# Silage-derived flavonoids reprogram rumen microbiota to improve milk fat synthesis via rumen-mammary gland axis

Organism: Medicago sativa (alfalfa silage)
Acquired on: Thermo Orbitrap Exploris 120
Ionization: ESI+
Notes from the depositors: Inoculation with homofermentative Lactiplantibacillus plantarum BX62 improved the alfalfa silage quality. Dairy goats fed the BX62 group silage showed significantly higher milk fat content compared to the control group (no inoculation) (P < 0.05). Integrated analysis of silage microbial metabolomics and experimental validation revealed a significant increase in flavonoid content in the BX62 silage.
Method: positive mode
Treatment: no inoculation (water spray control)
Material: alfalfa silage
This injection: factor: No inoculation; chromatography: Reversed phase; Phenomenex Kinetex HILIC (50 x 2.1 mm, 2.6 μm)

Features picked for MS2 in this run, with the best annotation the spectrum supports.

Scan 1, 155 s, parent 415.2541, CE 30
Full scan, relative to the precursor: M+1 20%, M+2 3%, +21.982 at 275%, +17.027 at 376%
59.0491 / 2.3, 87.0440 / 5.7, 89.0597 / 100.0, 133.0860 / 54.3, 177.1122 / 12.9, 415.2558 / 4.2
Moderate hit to Nonaethylene glycol, OCCOCCOCCOCCOCCOCCOCCOCCOCCO; C18H38O10 as [M+H]+. The formula is firmer than the structure.
Peaks:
  415.2558 precursor
  177.1122 C8H17O4+
  133.0860 C6H13O3+
  89.0597 C4H9O2+
  87.0440 C4H7O2+

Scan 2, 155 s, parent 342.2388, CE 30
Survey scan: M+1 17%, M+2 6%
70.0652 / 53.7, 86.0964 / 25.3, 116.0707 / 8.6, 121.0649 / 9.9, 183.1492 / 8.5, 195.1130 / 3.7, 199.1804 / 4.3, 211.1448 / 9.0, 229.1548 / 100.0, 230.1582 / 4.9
[M+H]+ of diprotin A (C17H31N3O4); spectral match. CCC(C)C(N)C(=O)N1CCCC1C(=O)NC(C(=O)O)C(C)CC Stereochemistry is not determined.
Peaks:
  229.1548 C11H21N2O3+
  211.1448 C11H19N2O2+
  183.1492 C10H19N2O+
  116.0707 C5H10NO2+
  86.0964 C5H12N+
  70.0652 C4H8N+

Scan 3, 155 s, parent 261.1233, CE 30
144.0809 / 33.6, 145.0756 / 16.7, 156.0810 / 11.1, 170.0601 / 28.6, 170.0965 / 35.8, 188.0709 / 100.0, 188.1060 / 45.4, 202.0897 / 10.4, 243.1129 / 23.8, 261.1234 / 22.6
Ion C14H17N2O3+, likely [M+H]+ of C14H16N2O3; structure open. (p = 0.97).
Ranked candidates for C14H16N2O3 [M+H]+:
  9% CC1(CO)NC(C(=O)O)Cc2c1[nH]c1ccccc21
  8% CC(O)C1NC(C(=O)O)Cc2c1[nH]c1ccccc21 (in silico)
  83% none of these
Peaks:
  261.1234 precursor
  243.1129 C14H15N2O2+ (loss of H2O)
  188.1060 C12H14NO+ (loss of C2H3NO2)
  188.0709 C11H10NO2+ (loss of C3H7NO)
  170.0965 C12H12N+ (loss of C2H5NO3)
  170.0601 C11H8NO+ (loss of C3H9NO2)
  156.0810 C11H10N+
  145.0756 C9H9N2+
  144.0809 C10H10N+

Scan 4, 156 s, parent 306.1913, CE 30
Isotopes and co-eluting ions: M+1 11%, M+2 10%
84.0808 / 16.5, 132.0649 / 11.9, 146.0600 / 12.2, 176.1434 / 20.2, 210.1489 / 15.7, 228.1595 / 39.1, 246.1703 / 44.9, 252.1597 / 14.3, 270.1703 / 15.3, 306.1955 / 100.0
No annotation.

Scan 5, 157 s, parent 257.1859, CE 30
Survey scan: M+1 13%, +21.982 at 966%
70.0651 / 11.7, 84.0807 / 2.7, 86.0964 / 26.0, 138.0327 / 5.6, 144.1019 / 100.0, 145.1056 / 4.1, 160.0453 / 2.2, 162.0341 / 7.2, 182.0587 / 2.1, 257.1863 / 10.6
Ion C13H25N2O3+, likely [M+H]+ of C13H24N2O3; structure open. (p = 0.95).
Ranked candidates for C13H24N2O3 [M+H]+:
  45% CCOC(=O)C1CCCN1C(=O)C(N)C(C)CC
  55% none of these
Peaks:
  257.1863 precursor
  144.1019 C7H14NO2+
  86.0964 C5H12N+
  70.0651 C4H8N+

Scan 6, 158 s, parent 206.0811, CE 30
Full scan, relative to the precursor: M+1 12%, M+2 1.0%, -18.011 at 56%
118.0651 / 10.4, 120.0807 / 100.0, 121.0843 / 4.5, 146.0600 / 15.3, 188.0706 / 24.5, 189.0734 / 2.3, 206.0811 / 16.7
The ion is C11H12NO3+. May be an in-source fragment. (p = 1.00).
Peaks:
  206.0811 precursor
  188.0706 C11H10NO2+ (loss of H2O)
  146.0600 C9H8NO+ (loss of C2H4O2)
  120.0807 C8H10N+ (loss of C3H2O3)
  118.0651 C8H8N+ (loss of C3H4O3)

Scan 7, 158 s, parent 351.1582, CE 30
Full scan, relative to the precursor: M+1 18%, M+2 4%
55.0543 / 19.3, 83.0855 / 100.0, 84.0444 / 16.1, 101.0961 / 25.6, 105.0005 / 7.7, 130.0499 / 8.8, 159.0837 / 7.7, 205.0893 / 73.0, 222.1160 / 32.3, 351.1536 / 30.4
Ion C14H27N2O6S+, likely [M+H]+ of C14H26N2O6S; structure open. Class: Carboxylic acids and derivatives. (p = 0.98).
Peaks:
  222.1160 C9H20NO3S+
  205.0893 C9H17O3S+
  159.0837 C8H15OS+
  130.0499 C5H8NO3+
  105.0005 C3H5O2S+
  101.0961 C6H13O+
  84.0444 C4H6NO+
  83.0855 C6H11+
  55.0543 C4H7+

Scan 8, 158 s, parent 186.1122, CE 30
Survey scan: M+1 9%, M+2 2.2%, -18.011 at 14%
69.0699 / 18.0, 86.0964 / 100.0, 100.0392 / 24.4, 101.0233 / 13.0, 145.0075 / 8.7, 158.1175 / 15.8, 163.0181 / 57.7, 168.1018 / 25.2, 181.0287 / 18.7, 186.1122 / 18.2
The ion is C9H16NO3+. (p = 0.99).
Peaks:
  186.1122 precursor
  168.1018 C9H14NO2+ (loss of H2O)
  158.1175 C8H16NO2+ (loss of CO)
  101.0233 C4H5O3+ (loss of C5H11N)
  100.0392 C4H6NO2+ (loss of C5H10O)
  86.0964 C5H12N+
  69.0699 C5H9+

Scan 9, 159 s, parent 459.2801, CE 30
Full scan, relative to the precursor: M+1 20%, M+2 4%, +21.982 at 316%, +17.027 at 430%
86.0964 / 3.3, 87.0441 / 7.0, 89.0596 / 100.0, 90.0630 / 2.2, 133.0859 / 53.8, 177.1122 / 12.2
decaethylene glycol, OCCOCCOCCOCCOCCOCCOCCOCCOCCOCCO; C20H42O11, [M+H]+. No standard was run. (p = 0.91).
Ranked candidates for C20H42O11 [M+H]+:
  91% decaethylene glycol, OCCOCCOCCOCCOCCOCCOCCOCCOCCOCCO
  9% none of these
Peaks:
  177.1122 C8H17O4+
  133.0859 C6H13O3+
  89.0596 C4H9O2+
  87.0441 C4H7O2+

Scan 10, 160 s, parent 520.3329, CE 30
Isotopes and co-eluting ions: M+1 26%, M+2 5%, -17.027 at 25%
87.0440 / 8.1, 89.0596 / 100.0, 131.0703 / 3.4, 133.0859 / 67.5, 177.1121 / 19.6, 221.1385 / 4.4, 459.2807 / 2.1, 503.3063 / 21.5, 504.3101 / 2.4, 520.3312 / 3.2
C22H46O12, seen as [M+NH4]+. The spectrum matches undecaethylene glycol, O(CCOCCO)CCOCCOCCOCCOCCOCCOCCOCCOCCO (MSI level 2).
Peaks:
  520.3312 precursor
  503.3063 C22H47O12+ (loss of NH3)
  221.1385 C10H21O5+
  177.1121 C8H17O4+
  133.0859 C6H13O3+
  131.0703 C6H11O3+
  89.0596 C4H9O2+
  87.0440 C4H7O2+

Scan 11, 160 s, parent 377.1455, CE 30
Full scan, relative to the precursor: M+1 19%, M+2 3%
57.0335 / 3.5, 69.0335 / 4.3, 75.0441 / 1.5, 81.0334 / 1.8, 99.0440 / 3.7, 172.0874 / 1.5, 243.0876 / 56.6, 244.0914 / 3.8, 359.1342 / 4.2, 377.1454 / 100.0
Neutral formula C17H20N4O6 ([M+H]+); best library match Riboflavin, SMILES Cc1cc2nc3c(O)nc(=O)nc-3n(CC(O)C(O)C(O)CO)c2cc1C. No standard was run, so an isomer is possible.
Peaks:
  377.1454 precursor
  359.1342 C17H19N4O5+ (loss of H2O)
  243.0876 C12H11N4O2+
  172.0874 C10H10N3+
  99.0440 C5H7O2+
  81.0334 C5H5O+
  75.0441 C3H7O2+
  69.0335 C4H5O+
  57.0335 C3H5O+

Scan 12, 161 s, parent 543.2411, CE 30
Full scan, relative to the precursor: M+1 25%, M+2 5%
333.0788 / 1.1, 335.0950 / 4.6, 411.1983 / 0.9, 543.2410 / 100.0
Ion C24H40NaO12+, likely [M+Na]+ of C24H40O12; structure open. (p = 0.99).
Peaks:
  543.2410 precursor
  411.1983 C19H32NaO8+
  335.0950 C11H20NaO10+
  333.0788 C11H18NaO10+

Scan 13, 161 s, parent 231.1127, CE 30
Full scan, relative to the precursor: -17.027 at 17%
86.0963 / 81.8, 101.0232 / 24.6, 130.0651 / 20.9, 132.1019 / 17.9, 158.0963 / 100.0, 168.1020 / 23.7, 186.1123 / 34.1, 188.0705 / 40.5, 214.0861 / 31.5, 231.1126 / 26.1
[M+H]+ of C13H14N2O2. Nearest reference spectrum Tetrahydroharman-3-carboxylic acid, C(=O)(O)C1Cc2c([nH]c3ccccc23)C(C)N1; the fit is partial, so an isomer is as likely.
Peaks:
  231.1126 precursor
  214.0861 C13H12NO2+ (loss of NH3)
  188.0705 C11H10NO2+ (loss of C2H5N)
  158.0963 C11H12N+ (loss of C2H3NO2)
  130.0651 C9H8N+

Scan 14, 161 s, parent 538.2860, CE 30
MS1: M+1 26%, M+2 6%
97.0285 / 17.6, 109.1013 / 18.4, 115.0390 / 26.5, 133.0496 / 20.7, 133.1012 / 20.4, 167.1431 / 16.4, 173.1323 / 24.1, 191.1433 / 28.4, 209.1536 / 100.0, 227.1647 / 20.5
Ion C24H44NO12+, likely [M+NH4]+ of C24H40O12; structure open. (p = 0.99).
Peaks:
  227.1647 C13H23O3+
  209.1536 C13H21O2+
  191.1433 C13H19O+
  173.1323 C13H17+
  167.1431 C11H19O+
  133.1012 C10H13+
  133.0496 C5H9O4+
  115.0390 C5H7O3+
  109.1013 C8H13+
  97.0285 C5H5O2+

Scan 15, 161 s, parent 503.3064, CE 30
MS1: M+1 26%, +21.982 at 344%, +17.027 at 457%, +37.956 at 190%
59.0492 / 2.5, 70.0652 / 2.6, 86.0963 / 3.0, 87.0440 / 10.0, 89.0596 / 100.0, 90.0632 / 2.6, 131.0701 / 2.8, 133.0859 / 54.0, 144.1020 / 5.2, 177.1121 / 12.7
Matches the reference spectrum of undecaethylene glycol. Formula C22H46O12, ion [M+H]+, structure OCCOCCOCCOCCOCCOCCOCCOCCOCCOCCOCCO. Possibly an in-source product of 10.
Peaks:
  177.1121 C8H17O4+
  133.0859 C6H13O3+
  131.0701 C6H11O3+
  89.0596 C4H9O2+
  87.0440 C4H7O2+

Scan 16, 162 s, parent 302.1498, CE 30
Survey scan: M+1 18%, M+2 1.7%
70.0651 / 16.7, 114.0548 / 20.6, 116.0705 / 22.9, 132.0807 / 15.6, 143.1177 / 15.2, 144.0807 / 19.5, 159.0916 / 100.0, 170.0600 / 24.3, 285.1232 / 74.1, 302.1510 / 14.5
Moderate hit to trp-pro, C(=O)(O)C1CCCN1C(=O)C(N)Cc1c[nH]c2ccccc12; C16H19N3O3 as [M+H]+. The formula is firmer than the structure.
Peaks:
  302.1510 precursor
  285.1232 C16H17N2O3+ (loss of NH3)
  170.0600 C11H8NO+
  159.0916 C10H11N2+
  144.0807 C10H10N+
  132.0807 C9H10N+

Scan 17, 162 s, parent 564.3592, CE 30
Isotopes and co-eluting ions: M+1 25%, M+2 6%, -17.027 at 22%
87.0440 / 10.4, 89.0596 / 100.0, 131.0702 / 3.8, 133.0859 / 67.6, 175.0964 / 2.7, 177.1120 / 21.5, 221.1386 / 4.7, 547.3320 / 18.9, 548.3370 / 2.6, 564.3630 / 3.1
dodecaethylene glycol, C24H50O13, [M+NH4]+, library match (level 2). SMILES OCCOCCOCCOCCOCCOCCOCCOCCOCCOCCOCCOCCO Regioisomers cannot be ruled out by MS2.
Peaks:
  564.3630 precursor
  547.3320 C24H51O13+ (loss of NH3)
  221.1386 C10H21O5+
  177.1120 C8H17O4+
  175.0964 C8H15O4+
  133.0859 C6H13O3+
  131.0702 C6H11O3+
  89.0596 C4H9O2+
  87.0440 C4H7O2+

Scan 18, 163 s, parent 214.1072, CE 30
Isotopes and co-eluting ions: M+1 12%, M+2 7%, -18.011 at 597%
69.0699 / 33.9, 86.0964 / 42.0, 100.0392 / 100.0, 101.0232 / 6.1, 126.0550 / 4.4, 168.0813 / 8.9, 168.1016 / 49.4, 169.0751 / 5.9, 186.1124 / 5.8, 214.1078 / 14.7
The ion is C10H16NO4+. (p = 1.00).
Peaks:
  214.1078 precursor
  186.1124 C9H16NO3+ (loss of CO)
  168.1016 C9H14NO2+ (loss of CH2O2)
  126.0550 C6H8NO2+ (loss of C4H8O2)
  101.0232 C4H5O3+
  100.0392 C4H6NO2+
  86.0964 C5H12N+
  69.0699 C5H9+

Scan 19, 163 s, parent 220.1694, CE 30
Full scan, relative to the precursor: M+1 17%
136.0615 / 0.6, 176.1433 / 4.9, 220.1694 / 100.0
The ion is C14H22NO+. (p = 0.97).
Peaks:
  220.1694 precursor
  176.1433 C12H18N+ (loss of C2H4O)

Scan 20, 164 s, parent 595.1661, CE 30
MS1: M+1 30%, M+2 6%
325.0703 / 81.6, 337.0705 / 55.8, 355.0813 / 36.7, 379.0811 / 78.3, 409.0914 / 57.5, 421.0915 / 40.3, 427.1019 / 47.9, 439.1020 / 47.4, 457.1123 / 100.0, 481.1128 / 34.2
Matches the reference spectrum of Vicenin 2. Formula C27H30O15, ion [M+H]+, structure C(O)C1OC(c2c(O)c(C3OC(CO)C(O)C(O)C3O)c(O)c3c(=O)cc(-c4ccc(O)cc4)oc23)C(O)C(O)C1O. The spectrum does not separate it from 5,7-dihydroxy-3-(4-hydroxyphenyl)-6,8-bis[3,4,5-trihydroxy-6-(hydroxymethyl)oxan-2-yl]chromen-4-one (O=c1c(-c2ccc(O)cc2)coc2c(C3OC(CO)C(O)C(O)C3O)c(O)c(C3OC(CO)C(O)C(O)C3O)c(O)c12).
Peaks:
  481.1128 C25H21O10+
  457.1123 C23H21O10+
  427.1019 C22H19O9+
  355.0813 C19H15O7+
  337.0705 C19H13O6+
  325.0703 C18H13O6+

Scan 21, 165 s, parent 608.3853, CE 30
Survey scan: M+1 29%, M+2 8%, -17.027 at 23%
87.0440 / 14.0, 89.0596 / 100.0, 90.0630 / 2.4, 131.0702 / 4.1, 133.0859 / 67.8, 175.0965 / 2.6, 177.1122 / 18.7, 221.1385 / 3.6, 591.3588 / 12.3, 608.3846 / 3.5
HO-PEG13-OH, C26H54O14, [M+NH4]+, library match (level 2). SMILES OCCOCCOCCOCCOCCOCCOCCOCCOCCOCCOCCOCCOCCO.
Peaks:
  608.3846 precursor
  221.1385 C10H21O5+
  177.1122 C8H17O4+
  133.0859 C6H13O3+
  89.0596 C4H9O2+
  87.0440 C4H7O2+

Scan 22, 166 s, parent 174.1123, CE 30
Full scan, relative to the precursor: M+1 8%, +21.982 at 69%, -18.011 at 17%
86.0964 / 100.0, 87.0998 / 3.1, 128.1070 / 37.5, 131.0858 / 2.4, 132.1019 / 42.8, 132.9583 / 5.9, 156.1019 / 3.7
[M+H]+, C8H15NO3, CC(=O)NC(CC(C)C)C(=O)O, N-acetyl-l-leucine [level 2] No standard was run, so an isomer is possible.
Peaks:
  156.1019 C8H14NO2+ (loss of H2O)
  132.1019 C6H14NO2+ (loss of C2H2O)
  128.1070 C7H14NO+ (loss of CH2O2)
  86.0964 C5H12N+ (loss of C3H4O3)

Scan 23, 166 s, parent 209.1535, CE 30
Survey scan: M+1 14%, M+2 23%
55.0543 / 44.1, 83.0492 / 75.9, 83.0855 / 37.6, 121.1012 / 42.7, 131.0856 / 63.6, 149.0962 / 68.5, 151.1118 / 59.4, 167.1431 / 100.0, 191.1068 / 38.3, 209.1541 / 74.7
The ion is C13H21O2+. (p = 1.00).
Peaks:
  209.1541 precursor
  167.1431 C11H19O+ (loss of C2H2O)
  151.1118 C10H15O+ (loss of C3H6O)
  149.0962 C10H13O+ (loss of C3H8O)
  131.0856 C10H11+ (loss of C3H10O2)
  121.1012 C9H13+ (loss of C4H8O2)
  83.0855 C6H11+
  83.0492 C5H7O+
  55.0543 C4H7+

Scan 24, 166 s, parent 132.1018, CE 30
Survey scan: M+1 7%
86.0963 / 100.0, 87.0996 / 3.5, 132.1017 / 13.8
Ion C6H14NO2+, likely [M+H]+ of C6H13NO2; structure open. (p = 0.99).
Ranked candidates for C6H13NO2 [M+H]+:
  14% Leucine, CC(C)CC(N)C(=O)O
  8% Isoleucine, CCC(C)C(N)C(=O)O
  78% none of these
Peaks:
  132.1017 precursor
  86.0963 C5H12N+ (loss of CH2O2)

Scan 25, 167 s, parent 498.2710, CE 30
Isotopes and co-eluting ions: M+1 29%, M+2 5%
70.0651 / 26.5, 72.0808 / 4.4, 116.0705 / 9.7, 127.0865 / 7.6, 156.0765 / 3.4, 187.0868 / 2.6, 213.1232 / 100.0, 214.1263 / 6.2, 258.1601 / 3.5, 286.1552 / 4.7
Ion C26H36N5O5+, likely [M+H]+ of C26H35N5O5; structure open. (p = 0.98).
Ranked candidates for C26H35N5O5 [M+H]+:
  22% CC(C)C(N)C(=O)NC(Cc1c[nH]c2ccccc12)C(=O)N1CCCC1C(=O)N1CCCC1C(=O)O (in silico)
  78% none of these
Peaks:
  286.1552 C16H20N3O2+
  213.1232 C10H17N2O3+
  127.0865 C6H11N2O+
  116.0705 C5H10NO2+
  72.0808 C4H10N+
  70.0651 C4H8N+

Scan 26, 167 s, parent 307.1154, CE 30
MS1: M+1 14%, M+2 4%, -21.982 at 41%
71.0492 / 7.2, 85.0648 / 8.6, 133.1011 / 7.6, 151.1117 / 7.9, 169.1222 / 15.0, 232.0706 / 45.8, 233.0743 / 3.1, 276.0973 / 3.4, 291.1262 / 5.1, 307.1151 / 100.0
Ion C14H20NaO6+, likely [M+Na]+ of C14H20O6; structure open. (p = 0.95).
Ranked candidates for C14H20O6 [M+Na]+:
  47% COc1cc(C=CCO)cc(OC)c1OC(CO)CO
  53% none of these
Peaks:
  307.1151 precursor
  232.0706 C11H13NaO4+•
  169.1222 C10H17O2+
  151.1117 C10H15O+
  133.1011 C10H13+
  85.0648 C5H9O+
  71.0492 C4H7O+

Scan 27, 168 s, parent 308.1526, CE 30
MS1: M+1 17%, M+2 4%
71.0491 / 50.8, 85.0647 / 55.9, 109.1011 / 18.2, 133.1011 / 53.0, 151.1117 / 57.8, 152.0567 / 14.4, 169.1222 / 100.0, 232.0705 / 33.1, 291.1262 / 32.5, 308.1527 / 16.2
The ion is C13H26NO5S+. (p = 0.98).
Peaks:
  308.1527 precursor
  291.1262 C13H23O5S+ (loss of NH3)
  169.1222 C10H17O2+
  151.1117 C10H15O+
  133.1011 C10H13+
  109.1011 C8H13+
  85.0647 C5H9O+
  71.0491 C4H7O+

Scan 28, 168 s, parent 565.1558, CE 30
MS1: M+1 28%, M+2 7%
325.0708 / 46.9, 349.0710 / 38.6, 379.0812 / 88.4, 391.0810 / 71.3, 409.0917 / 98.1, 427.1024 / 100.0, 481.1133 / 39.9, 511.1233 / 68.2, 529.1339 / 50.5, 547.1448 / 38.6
Level 2: Isoschaftoside | C26H28O14 | [M+H]+ | C1(O)COC(c2c(O)c(C3OC(CO)C(O)C(O)C3O)c3oc(-c4ccc(O)cc4)cc(=O)c3c2O)C(O)C1O Regioisomers cannot be ruled out by MS2.
Peaks:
  547.1448 C26H27O13+ (loss of H2O)
  529.1339 C26H25O12+ (loss of 2 H2O)
  511.1233 C26H23O11+ (loss of 3 H2O)
  481.1133 C25H21O10+ (loss of CH8O4)
  427.1024 C22H19O9+
  325.0708 C18H13O6+

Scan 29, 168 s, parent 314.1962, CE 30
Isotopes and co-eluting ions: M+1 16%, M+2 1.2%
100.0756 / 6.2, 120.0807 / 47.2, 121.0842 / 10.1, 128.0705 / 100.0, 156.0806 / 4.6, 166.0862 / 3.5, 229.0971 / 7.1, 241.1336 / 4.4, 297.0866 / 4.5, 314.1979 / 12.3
Formula C16H27NO5 ([M+H]+), rings plus double bonds: 4. No structure assigned.
Peaks:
  314.1979 precursor
  156.0806 C11H10N+
  128.0705 C6H10NO2+
  120.0807 C8H10N+
  100.0756 C5H10NO+

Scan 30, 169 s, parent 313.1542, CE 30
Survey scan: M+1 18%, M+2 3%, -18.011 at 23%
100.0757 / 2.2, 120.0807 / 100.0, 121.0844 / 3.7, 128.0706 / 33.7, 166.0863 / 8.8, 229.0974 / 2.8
[M+H]+ of C18H20N2O3: Phe-Phe, NC(Cc1ccccc1)C(=O)NC(Cc1ccccc1)C(=O)O, or an isomer much like it. (p = 0.91).
Ranked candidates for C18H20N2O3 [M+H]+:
  91% Phe-Phe, NC(Cc1ccccc1)C(=O)NC(Cc1ccccc1)C(=O)O
  9% none of these
Peaks:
  166.0863 C9H12NO2+
  128.0706 C6H10NO2+
  120.0807 C8H10N+

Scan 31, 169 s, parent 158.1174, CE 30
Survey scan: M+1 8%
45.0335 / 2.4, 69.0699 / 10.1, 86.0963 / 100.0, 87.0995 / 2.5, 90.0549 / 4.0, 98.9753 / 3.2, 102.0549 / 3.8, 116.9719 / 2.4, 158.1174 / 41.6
The ion is C8H16NO2+. May be an in-source fragment. (p = 0.99).
Peaks:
  158.1174 precursor
  90.0549 C3H8NO2+ (loss of C5H8)
  86.0963 C5H12N+ (loss of C3H4O2)
  69.0699 C5H9+ (loss of C3H7NO2)

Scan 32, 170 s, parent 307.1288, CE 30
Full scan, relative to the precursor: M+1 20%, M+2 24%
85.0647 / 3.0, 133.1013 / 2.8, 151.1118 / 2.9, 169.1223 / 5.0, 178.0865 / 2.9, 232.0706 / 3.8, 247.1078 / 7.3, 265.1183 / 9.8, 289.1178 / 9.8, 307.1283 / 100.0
Best ion formula, uncertain: C15H19N2O5+. (p = 0.70).
Peaks:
  307.1283 precursor
  289.1178 C15H17N2O4+ (loss of H2O)
  265.1183 C13H17N2O4+ (loss of C2H2O)
  247.1078 C13H15N2O3+ (loss of C2H4O2)
  178.0865 C10H12NO2+
  151.1118 C10H15O+
  133.1013 C10H13+
  85.0647 C5H9O+

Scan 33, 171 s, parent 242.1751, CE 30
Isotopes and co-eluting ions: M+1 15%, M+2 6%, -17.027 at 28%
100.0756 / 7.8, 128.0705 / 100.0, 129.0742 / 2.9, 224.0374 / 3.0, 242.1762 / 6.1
Ion C13H24NO3+, likely [M+H]+ of C13H23NO3; structure open. Class: Carboxylic acids and derivatives. (p = 0.92).
Peaks:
  242.1762 precursor
  128.0705 C6H10NO2+
  100.0756 C5H10NO+

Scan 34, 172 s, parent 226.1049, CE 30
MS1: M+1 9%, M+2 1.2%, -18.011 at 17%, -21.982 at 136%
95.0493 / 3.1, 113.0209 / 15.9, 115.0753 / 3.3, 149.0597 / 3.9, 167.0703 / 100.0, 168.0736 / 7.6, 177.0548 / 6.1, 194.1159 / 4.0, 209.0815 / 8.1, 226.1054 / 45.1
Ion C9H17NNaO4+, likely [M+Na]+ of C9H17NO4; structure open. Another ion of the same compound would help confirm this. (p = 0.92).
Peaks:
  226.1054 precursor
  167.0703 C9H11O3+ (loss of H6NNaO)
  113.0209 C3H6NaO3+

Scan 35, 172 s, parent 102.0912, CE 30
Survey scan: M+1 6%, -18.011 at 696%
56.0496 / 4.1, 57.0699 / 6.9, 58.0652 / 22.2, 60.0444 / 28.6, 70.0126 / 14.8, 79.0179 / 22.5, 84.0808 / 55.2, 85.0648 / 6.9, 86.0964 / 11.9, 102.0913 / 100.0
The ion is C5H12NO+. (p = 0.98).
Peaks:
  102.0913 precursor
  85.0648 C5H9O+ (loss of NH3)
  84.0808 C5H10N+ (loss of H2O)
  60.0444 C2H6NO+ (loss of C3H6)
  58.0652 C3H8N+ (loss of C2H4O)
  57.0699 C4H9+ (loss of CH3NO)
  56.0496 C3H6N+ (loss of C2H6O)

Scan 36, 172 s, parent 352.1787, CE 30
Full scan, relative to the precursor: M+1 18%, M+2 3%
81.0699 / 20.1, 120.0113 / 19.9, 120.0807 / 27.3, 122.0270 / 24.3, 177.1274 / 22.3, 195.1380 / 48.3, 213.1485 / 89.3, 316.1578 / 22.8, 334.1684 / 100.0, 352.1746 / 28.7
Ion C15H30NO6S+, likely [M+H]+ of C15H29NO6S; structure open. Class: Carboxylic acids and derivatives. (p = 0.94).
Peaks:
  334.1684 C15H28NO5S+ (loss of H2O)
  316.1578 C15H26NO4S+ (loss of 2 H2O)
  213.1485 C12H21O3+
  195.1380 C12H19O2+
  177.1274 C12H17O+
  122.0270 C3H8NO2S+
  120.0807 C8H10N+
  120.0113 C3H6NO2S+
  81.0699 C6H9+

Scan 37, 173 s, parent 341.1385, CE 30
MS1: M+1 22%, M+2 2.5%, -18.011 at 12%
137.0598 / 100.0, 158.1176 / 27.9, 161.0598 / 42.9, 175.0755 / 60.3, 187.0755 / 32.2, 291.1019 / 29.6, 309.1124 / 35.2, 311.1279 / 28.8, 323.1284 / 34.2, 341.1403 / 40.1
The ion is C20H21O5+. (p = 1.00).
Peaks:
  341.1403 precursor
  323.1284 C20H19O4+ (loss of H2O)
  311.1279 C19H19O4+ (loss of CH2O)
  309.1124 C19H17O4+ (loss of CH4O)
  291.1019 C19H15O3+ (loss of CH6O2)
  187.0755 C12H11O2+
  175.0755 C11H11O2+
  161.0598 C10H9O2+
  137.0598 C8H9O2+

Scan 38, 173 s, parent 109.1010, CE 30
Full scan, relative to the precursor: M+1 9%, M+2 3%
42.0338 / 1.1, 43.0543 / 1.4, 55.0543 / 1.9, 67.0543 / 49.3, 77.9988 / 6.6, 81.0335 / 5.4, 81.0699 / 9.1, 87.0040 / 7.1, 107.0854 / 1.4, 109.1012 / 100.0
The ion is C8H13+. (p = 1.00).
Peaks:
  109.1012 precursor
  81.0699 C6H9+ (loss of C2H4)
  67.0543 C5H7+ (loss of C3H6)
